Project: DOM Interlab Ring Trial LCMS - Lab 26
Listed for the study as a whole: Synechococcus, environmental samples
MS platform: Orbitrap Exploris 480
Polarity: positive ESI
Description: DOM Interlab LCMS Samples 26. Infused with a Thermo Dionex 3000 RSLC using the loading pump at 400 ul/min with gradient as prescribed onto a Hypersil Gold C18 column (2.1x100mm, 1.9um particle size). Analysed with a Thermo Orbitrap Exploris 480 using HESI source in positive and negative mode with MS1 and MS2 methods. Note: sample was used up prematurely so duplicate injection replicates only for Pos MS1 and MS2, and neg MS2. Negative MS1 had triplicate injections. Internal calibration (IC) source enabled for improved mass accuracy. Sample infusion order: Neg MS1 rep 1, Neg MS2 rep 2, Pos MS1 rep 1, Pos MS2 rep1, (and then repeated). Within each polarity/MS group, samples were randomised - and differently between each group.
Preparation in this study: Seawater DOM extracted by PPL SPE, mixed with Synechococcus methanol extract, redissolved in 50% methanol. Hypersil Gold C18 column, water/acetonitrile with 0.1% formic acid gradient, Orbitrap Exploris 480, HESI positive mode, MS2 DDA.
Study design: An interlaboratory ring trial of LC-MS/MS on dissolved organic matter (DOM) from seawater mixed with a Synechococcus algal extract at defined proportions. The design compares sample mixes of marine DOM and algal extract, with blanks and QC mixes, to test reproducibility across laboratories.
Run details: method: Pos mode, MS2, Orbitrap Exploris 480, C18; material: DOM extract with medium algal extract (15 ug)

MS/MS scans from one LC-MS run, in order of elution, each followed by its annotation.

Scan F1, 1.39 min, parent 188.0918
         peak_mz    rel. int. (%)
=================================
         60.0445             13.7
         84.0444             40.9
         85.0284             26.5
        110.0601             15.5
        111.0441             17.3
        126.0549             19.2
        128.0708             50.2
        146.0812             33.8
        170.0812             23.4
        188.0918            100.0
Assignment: Composition C8H14NO4+; not identified further. Class: Organooxygen compounds. (p = 1.00).
Annotated peaks: 60.0445 = C2H6NO+; 84.0444 = C4H6NO+; 85.0284 = C4H5O2+; 110.0601 = C6H8NO+; 111.0441 = C6H7O2+; 126.0549 = C6H8NO2+; 128.0708 = C6H10NO2+; 146.0812 = C6H12NO3+; 170.0812 = C8H12NO3+; 188.0918 = C8H14NO4+ precursor

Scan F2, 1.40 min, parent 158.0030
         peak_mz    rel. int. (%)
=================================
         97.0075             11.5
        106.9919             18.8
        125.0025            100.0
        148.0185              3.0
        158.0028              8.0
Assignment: Unknown.

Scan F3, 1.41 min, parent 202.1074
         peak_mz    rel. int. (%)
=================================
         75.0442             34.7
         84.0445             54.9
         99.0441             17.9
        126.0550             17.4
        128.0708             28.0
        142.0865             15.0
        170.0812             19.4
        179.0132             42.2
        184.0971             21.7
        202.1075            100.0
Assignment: Composition C9H16NO4+; not identified further. (p = 1.00).
Annotated peaks: 75.0442 = C3H7O2+; 84.0445 = C4H6NO+; 99.0441 = C5H7O2+; 126.0550 = C6H8NO2+; 128.0708 = C6H10NO2+; 142.0865 = C7H12NO2+; 170.0812 = C8H12NO3+; 184.0971 = C9H14NO3+; 202.1075 = C9H16NO4+ precursor

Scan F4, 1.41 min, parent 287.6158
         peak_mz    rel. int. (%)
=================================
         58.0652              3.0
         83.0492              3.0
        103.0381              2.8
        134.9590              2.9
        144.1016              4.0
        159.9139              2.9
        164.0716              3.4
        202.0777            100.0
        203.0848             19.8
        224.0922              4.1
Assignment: No annotation.

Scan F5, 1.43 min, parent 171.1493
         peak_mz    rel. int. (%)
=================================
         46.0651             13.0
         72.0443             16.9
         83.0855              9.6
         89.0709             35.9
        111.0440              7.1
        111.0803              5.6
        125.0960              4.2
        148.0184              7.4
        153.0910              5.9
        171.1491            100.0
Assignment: Ion C9H19N2O+, likely [M+H]+ of C9H18N2O; structure open. (p = 0.97).
Annotated peaks: 46.0651 = C2H8N+; 72.0443 = C3H6NO+; 83.0855 = C6H11+; 89.0709 = C3H9N2O+; 111.0803 = C7H11O+; 125.0960 = C8H13O+; 171.1491 = C9H19N2O+ precursor
Structure candidates for C9H18N2O [M+H]+, most likely first: 3-Cyclohexyl-1,1-dimethylurea, CN(C)C(=O)NC1CCCCC1 0.44; other 0.56
